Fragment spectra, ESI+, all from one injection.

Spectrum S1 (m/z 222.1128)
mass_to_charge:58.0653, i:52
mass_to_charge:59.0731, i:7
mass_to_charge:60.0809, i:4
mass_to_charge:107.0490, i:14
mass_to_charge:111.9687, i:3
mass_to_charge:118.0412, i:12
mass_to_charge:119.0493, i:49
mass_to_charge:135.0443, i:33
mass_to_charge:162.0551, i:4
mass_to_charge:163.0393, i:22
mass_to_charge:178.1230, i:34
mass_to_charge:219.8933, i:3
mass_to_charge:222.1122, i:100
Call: Ion formula C12H16NO3+; adduct and structure open. (p = 1.00). Eluted at 3.6 min.
Peaks:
58.0653 C3H8N+
60.0809 C3H10N+
107.0490 C7H7O+
118.0412 C8H6O+•
119.0493 C8H7O+
135.0443 C8H7O2+ (loss of C4H9NO)
162.0551 C9H8NO2+ (loss of C3H8O)
163.0393 C9H7O3+ (loss of C3H9N)
178.1230 C11H16NO+ (loss of CO2)
222.1122 C12H16NO3+ (precursor)

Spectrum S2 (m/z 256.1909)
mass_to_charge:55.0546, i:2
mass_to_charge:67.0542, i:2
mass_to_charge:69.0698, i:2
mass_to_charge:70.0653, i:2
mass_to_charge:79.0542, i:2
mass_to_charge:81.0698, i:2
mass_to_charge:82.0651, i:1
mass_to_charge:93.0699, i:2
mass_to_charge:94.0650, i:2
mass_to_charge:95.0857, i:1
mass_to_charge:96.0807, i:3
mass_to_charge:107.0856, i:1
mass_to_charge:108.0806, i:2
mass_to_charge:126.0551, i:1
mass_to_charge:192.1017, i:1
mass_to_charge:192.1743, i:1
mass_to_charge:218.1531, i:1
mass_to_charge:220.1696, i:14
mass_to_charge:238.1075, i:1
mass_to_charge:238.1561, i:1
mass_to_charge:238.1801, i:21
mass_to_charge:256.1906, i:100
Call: Ion formula C14H26NO3+; adduct and structure open. (p = 1.00). Eluted at 3.6 min.
Peaks:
55.0546 C4H7+
67.0542 C5H7+
69.0698 C5H9+
70.0653 C4H8N+
79.0542 C6H7+
81.0698 C6H9+
82.0651 C5H8N+
93.0699 C7H9+
94.0650 C6H8N+
95.0857 C7H11+
96.0807 C6H10N+
107.0856 C8H11+
108.0806 C7H10N+
126.0551 C6H8NO2+
192.1743 C13H22N+ (loss of CH2O2 + H2O)
220.1696 C14H22NO+ (loss of 2 H2O)
238.1801 C14H24NO2+ (loss of H2O)
256.1906 C14H26NO3+ (precursor)

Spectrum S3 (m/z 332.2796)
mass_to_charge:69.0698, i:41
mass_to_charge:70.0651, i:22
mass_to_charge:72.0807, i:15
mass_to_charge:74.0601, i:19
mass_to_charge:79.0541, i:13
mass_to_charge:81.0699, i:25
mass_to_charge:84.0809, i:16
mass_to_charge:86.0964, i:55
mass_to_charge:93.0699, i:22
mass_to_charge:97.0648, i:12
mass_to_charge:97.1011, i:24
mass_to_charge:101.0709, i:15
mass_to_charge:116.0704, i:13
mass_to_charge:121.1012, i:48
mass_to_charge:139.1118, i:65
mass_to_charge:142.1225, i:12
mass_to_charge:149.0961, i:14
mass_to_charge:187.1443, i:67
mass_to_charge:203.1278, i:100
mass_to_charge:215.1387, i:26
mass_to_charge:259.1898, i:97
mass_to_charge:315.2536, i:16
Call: Ion formula C18H38NO4+; adduct and structure open. (p = 1.00). Eluted at 3.5 min.
Peaks:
69.0698 C5H9+
79.0541 C6H7+
81.0699 C6H9+
93.0699 C7H9+
97.0648 C6H9O+
97.1011 C7H13+
121.1012 C9H13+
139.1118 C9H15O+
149.0961 C10H13O+
203.1278 C10H19O4+
259.1898 C14H27O4+ (loss of C4H11N)
315.2536 C18H35O4+ (loss of NH3)

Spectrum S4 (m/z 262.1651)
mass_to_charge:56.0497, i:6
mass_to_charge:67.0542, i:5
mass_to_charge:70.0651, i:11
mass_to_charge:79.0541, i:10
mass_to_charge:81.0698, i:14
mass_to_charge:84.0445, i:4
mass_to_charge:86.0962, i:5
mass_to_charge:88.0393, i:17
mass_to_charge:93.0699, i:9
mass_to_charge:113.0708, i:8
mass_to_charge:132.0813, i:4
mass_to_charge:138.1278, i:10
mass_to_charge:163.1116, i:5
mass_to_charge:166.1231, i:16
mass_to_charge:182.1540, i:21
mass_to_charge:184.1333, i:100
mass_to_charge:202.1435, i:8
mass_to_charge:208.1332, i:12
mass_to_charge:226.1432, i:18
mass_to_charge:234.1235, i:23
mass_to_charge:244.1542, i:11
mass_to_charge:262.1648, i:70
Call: Ion formula C12H24NO5+; adduct and structure open. (p = 0.98). Eluted at 3.6 min.
Peaks:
56.0497 C3H6N+
67.0542 C5H7+
70.0651 C4H8N+
79.0541 C6H7+
81.0698 C6H9+
84.0445 C4H6NO+
86.0962 C5H12N+
88.0393 C3H6NO2+
93.0699 C7H9+
132.0813 C9H10N+
138.1278 C9H16N+
163.1116 C11H15O+ (loss of CH9NO4)
166.1231 C10H16NO+ (loss of C2H8O4)
182.1540 C11H20NO+ (loss of CH4O4)
184.1333 C10H18NO2+ (loss of C2H6O3)
202.1435 C10H20NO3+ (loss of C2H4O2)
208.1332 C12H18NO2+ (loss of 3 H2O)
226.1432 C12H20NO3+ (loss of 2 H2O)
244.1542 C12H22NO4+ (loss of H2O)
262.1648 C12H24NO5+ (precursor)

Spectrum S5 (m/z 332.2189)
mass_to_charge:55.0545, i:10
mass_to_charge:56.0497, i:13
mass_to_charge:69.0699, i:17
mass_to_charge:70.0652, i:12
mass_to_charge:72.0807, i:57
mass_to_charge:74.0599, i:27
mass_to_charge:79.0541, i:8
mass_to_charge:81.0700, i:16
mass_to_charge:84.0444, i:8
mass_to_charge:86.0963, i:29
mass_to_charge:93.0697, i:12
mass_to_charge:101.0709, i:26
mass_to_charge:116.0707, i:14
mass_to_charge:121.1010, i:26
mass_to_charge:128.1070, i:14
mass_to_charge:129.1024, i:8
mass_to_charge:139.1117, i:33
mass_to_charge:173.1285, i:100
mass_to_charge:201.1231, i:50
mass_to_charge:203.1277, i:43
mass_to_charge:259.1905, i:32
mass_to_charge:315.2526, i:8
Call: C15H30N3O5+; most likely C15H29N3O5 as [M+H]+. No structure assigned. (p = 0.98). Eluted at 3.6 min.
Possible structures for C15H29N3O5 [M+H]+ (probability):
0.21 Thr-Val-Ile, CCC(C)C(NC(=O)C(NC(=O)C(N)C(C)O)C(C)C)C(=O)O
0.17 Thr-Val-Leu, CC(C)CC(NC(=O)C(NC(=O)C(N)C(C)O)C(C)C)C(=O)O
0.62 not listed
Peaks:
55.0545 C4H7+
56.0497 C3H6N+
69.0699 C5H9+
70.0652 C4H8N+
72.0807 C4H10N+
74.0599 C3H8NO+
79.0541 C6H7+
81.0700 C6H9+
84.0444 C4H6NO+
86.0963 C5H12N+
93.0697 C7H9+
101.0709 C4H9N2O+
116.0707 C5H10NO2+
121.1010 C9H13+
128.1070 C7H14NO+
129.1024 C6H13N2O+
139.1117 C9H15O+
173.1285 C8H17N2O2+
201.1231 C9H17N2O3+
203.1277 C10H19O4+
259.1905 C14H27O4+ (loss of CH3N3O)

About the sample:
Organism: Mus musculus
MS platform: Q Exactive
Material: feces
Genotype: heterozygous Baat knockout
Extract: 70% methanol
Data set: BAAT knockout mouse metabolome
Tags: Mouse, bile acid, BAAT
